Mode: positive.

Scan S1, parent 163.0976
79.0293 1
80.9479 1
81.0448 25 C4H5N2+
82.0526 20
95.0603 8 C5H7N2+
97.0760 9 C5H9N2+
98.0711 2
105.0448 1
120.0554 2
121.0634 1
121.0760 3
122.0712 95 C6H8N3+
123.0790 20 C6H9N3+•
136.0868 42 C7H10N3+
140.0818 14
146.0712 2
163.0977 100 C8H11N4+ (precursor)
Annotation?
The ion is C8H11N4+. Eluted at 12.8 min.

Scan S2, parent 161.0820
79.0292 15 C4H3N2+
93.0447 17 C5H5N2+
95.0604 2
96.0442 2
107.0604 3
108.0555 1
111.0551 2
119.0605 3
120.0556 100 C6H6N3+
121.0634 46 C6H7N3+•
134.0714 9 C7H8N3+
138.0661 20
139.0695 2
144.0560 1
161.0822 70 C8H9N4+ (precursor)
Annotation?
The ion is C8H9N4+. Eluted at 12.9 min.

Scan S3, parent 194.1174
82.9334 3
107.0490 3 C7H7O+
111.9684 2
118.9544 2
119.9624 1
121.1407 1
129.9786 2
130.0164 2
135.0441 50 C8H7O2+
141.9702 7
142.9785 7
147.9572 1
152.9467 2
156.9569 1
170.9581 3
170.9731 13
171.0374 2
176.1064 1
194.1176 100 C11H16NO2+ (precursor)
What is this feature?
The ion is C11H16NO2+. Eluted at 14.8 min.
Possible structures for C11H16NO2 [M]+ (probability): (4-carboxyphenyl)methyl-trimethylazanium, C[N+](C)(C)Cc1ccc(C(=O)O)cc1 29% | something else 71%

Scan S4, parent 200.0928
77.8961 2
90.9766 83
105.0441 2
107.0604 2
109.0397 25
113.0343 2
116.1440 2
118.0400 56 C6H4N3+
120.0555 4 C6H6N3+
122.0709 2
132.0555 9 C7H6N3+
133.0637 11 C7H7N3+•
136.0505 83
154.0606 2
158.0697 2
158.9640 7
159.0665 100 C8H7N4+
159.1575 3
160.0744 40 C8H8N4+•
173.0821 6 C9H9N4+
177.0766 7
200.0931 47 C10H10N5+ (precursor)
What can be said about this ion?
The ion is C10H10N5+. Eluted at 13.0 min.

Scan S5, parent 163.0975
79.0292 2
80.0371 1
80.9482 1
81.0448 27 C4H5N2+
82.0526 22
83.0605 1
95.0603 11 C5H7N2+
97.0760 12 C5H9N2+
98.0711 2
105.0449 1
120.0555 2
121.0760 3
122.0712 99 C6H8N3+
123.0790 23 C6H9N3+•
136.0868 45 C7H10N3+
140.0817 15
146.0712 2
163.0977 100 C8H11N4+ (precursor)
What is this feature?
The ion is C8H11N4+. Eluted at 12.7 min.

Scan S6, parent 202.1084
79.0292 9 C4H3N2+
81.0449 1
93.0447 10 C5H5N2+
95.0600 2
96.0443 1
107.0602 1
119.0603 2
120.0556 28 C6H6N3+
121.0635 4
134.0711 6 C7H8N3+
136.0867 2
138.0661 3
150.0661 2
160.0865 2
161.0821 100 C8H9N4+
162.0898 3
173.0825 1
175.0979 3
179.0927 15
202.1086 34 C10H12N5+ (precursor)
What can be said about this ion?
The ion is C10H12N5+. Eluted at 13.0 min.

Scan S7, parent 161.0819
79.0292 14 C4H3N2+
81.0448 1
93.0447 18 C5H5N2+
95.0601 2
96.0444 2
107.0604 3
111.0551 1
119.0603 2
120.0556 100 C6H6N3+
121.0634 47 C6H7N3+•
122.0714 1
134.0714 8 C7H8N3+
138.0661 23
139.0697 2
144.0554 2
161.0821 69 C8H9N4+ (precursor)
Identity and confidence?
The ion is C8H9N4+. Eluted at 12.6 min.

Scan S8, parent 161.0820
79.0292 15 C4H3N2+
93.0447 18 C5H5N2+
95.0603 2
96.0443 2
107.0601 3
111.0553 1
119.0604 3
120.0556 100 C6H6N3+
121.0634 44 C6H7N3+•
134.0715 8 C7H8N3+
138.0661 21
139.0695 2
144.0554 1
161.0822 66 C8H9N4+ (precursor)
Which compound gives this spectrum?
The ion is C8H9N4+. Eluted at 12.8 min.

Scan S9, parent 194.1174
82.9334 2
107.0489 3 C7H7O+
111.9683 3
118.9542 1
119.9620 1
129.0197 1
129.9784 2
130.0166 2
135.0440 50 C8H7O2+
141.9707 6
142.9782 7
147.9576 1
152.9473 1
156.9578 2
170.9577 3
170.9727 15
176.1069 1
194.1175 100 C11H16NO2+ (precursor)
Which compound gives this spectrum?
The ion is C11H16NO2+. Eluted at 14.6 min.
Possible structures for C11H16NO2 [M]+ (probability): (4-carboxyphenyl)methyl-trimethylazanium, C[N+](C)(C)Cc1ccc(C(=O)O)cc1 29% | something else 71%

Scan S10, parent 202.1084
79.0292 9 C4H3N2+
93.0447 10 C5H5N2+
95.0601 1
96.0441 1
119.0602 3
120.0556 30 C6H6N3+
121.0634 7
122.0708 1
134.0712 5 C7H8N3+
136.0865 2
138.0659 4
150.0661 3
160.0862 2
161.0185 1
161.0821 100 C8H9N4+
162.0900 4
175.0979 4 C9H11N4+
179.0925 16
202.1086 36 C10H12N5+ (precursor)
Identity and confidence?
The ion is C10H12N5+. Eluted at 12.5 min.

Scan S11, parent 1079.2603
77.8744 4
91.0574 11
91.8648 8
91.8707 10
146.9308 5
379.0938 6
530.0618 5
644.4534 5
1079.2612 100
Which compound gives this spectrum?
Unassigned. Eluted at 12.4 min.

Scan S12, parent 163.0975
79.0291 1
80.9479 1
81.0448 25 C4H5N2+
82.0526 20
83.0607 1
95.0603 9 C5H7N2+
97.0760 11 C5H9N2+
98.0711 2
105.0450 1
120.0556 2
121.0760 3
122.0713 97 C6H8N3+
123.0790 22 C6H9N3+•
136.0869 41 C7H10N3+
140.0817 14
146.0712 2
163.0977 100 C8H11N4+ (precursor)
What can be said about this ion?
The ion is C8H11N4+. Eluted at 12.5 min.

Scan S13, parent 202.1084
79.0292 10 C4H3N2+
81.0447 1
83.0602 1
93.0448 9 C5H5N2+
95.0602 2
107.0602 1
119.0605 2
120.0556 29 C6H6N3+
121.0636 6
122.0712 1
134.0711 5 C7H8N3+
136.0870 2
138.0661 3
150.0660 3
160.0872 2
161.0821 100 C8H9N4+
162.0898 3
175.0977 5 C9H11N4+
179.0928 17
202.1087 34 C10H12N5+ (precursor)
Identity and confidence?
The ion is C10H12N5+. Eluted at 12.6 min.

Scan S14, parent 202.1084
79.0292 10 C4H3N2+
81.0447 1
93.0448 10 C5H5N2+
95.0603 2
96.0443 1
108.0553 1
119.0604 2
120.0556 25 C6H6N3+
121.0636 5
122.0713 1
134.0711 6 C7H8N3+
136.0865 2
138.0662 4
149.0820 1
150.0665 2
160.0868 1
161.0821 100 C8H9N4+
162.0898 4
175.0978 4
179.0926 16
202.1087 32 C10H12N5+ (precursor)
Best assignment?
The ion is C10H12N5+. Eluted at 12.8 min.

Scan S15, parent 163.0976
80.9480 2
81.0449 3 C4H5N2+
82.0527 3
95.0603 2 C5H7N2+
97.0758 1 C5H9N2+
105.0446 1
121.0759 1 C7H9N2+
122.0712 17 C6H8N3+
122.0960 2
123.0790 6 C6H9N3+•
136.0868 7 C7H10N3+
140.0817 4
146.0706 2 C8H8N3+
163.0973 100 C8H11N4+ (precursor)
Annotation?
The ion is C8H11N4+. Eluted at 13.1 min.

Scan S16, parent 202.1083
79.0292 8 C4H3N2+
81.0446 2
83.0600 1
92.0490 1
93.0446 11 C5H5N2+
95.0598 2
96.0439 1
107.0598 2
119.0598 2
120.0555 29 C6H6N3+
121.0634 6
122.0706 2
134.0710 5 C7H8N3+
136.0864 2
138.0664 3
149.0822 2
150.0660 3
161.0820 100 C8H9N4+
162.0896 4
175.0974 4 C9H11N4+
179.0926 17
202.1089 35 C10H12N5+ (precursor)
What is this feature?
The ion is C10H12N5+. Eluted at 12.7 min.

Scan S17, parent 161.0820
79.0292 13 C4H3N2+
93.0447 18 C5H5N2+
95.0604 1
96.0442 1
107.0604 3
108.0555 1
111.0551 1
119.0602 3
120.0556 100 C6H6N3+
121.0635 43 C6H7N3+•
134.0715 7 C7H8N3+
138.0661 22
139.0694 1
144.0558 1
161.0822 69 C8H9N4+ (precursor)
What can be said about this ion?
The ion is C8H9N4+. Eluted at 12.4 min.

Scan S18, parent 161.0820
79.0292 15 C4H3N2+
93.0447 18 C5H5N2+
95.0604 2
96.0444 2
107.0603 3
108.0555 1
111.0552 2
119.0604 3
120.0556 100 C6H6N3+
121.0634 50 C6H7N3+•
134.0713 8 C7H8N3+
138.0662 20
139.0696 2
161.0822 64 C8H9N4+ (precursor)
What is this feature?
The ion is C8H9N4+. Eluted at 13.0 min.

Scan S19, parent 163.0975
79.0290 2
80.9478 1
81.0448 26 C4H5N2+
82.0526 21
95.0603 10 C5H7N2+
97.0759 10 C5H9N2+
98.0713 2
105.0448 1
120.0557 2
121.0634 1
121.0758 3
122.0712 95 C6H8N3+
123.0789 19 C6H9N3+•
136.0868 43 C7H10N3+
140.0817 15
146.0716 1
163.0976 100 C8H11N4+ (precursor)
What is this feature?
The ion is C8H11N4+. Eluted at 12.6 min.

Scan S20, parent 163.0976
79.0292 2
81.0448 28 C4H5N2+
82.0526 23
83.0604 1
95.0603 10 C5H7N2+
97.0760 11 C5H9N2+
98.0713 2
105.0446 1
120.0555 2
121.0758 3
122.0712 100 C6H8N3+
123.0789 23 C6H9N3+•
136.0868 44 C7H10N3+
140.0817 14
146.0708 1
163.0976 100 C8H11N4+ (precursor)
Which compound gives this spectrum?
The ion is C8H11N4+. Eluted at 12.9 min.

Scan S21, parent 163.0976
79.0292 2
81.0448 27 C4H5N2+
82.0526 24
95.0603 10 C5H7N2+
97.0760 10 C5H9N2+
98.0713 2
120.0555 2
121.0759 3
122.0712 99 C6H8N3+
123.0789 22 C6H9N3+•
136.0869 45 C7H10N3+
140.0817 14
146.0713 1
163.0977 100 C8H11N4+ (precursor)
Identity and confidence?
The ion is C8H11N4+. Eluted at 13.0 min.

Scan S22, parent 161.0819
79.0292 17 C4H3N2+
93.0447 17 C5H5N2+
95.0603 2
96.0443 2
107.0604 3
108.0555 1
111.0552 1
119.0602 2
120.0555 100 C6H6N3+
121.0634 47 C6H7N3+•
134.0712 9 C7H8N3+
138.0661 21
139.0698 1
161.0821 68 C8H9N4+ (precursor)
Identity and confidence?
The ion is C8H9N4+. Eluted at 12.7 min.

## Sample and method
Source given for the study: environmental samples
Acquired on: Q Exactive
Preparation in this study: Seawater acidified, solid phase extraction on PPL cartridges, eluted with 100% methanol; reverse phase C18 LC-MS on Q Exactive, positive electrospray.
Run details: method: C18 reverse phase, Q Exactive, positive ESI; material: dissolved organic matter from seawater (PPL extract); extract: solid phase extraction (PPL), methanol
Dataset: Lab ETNP 2017 and 2018
Repository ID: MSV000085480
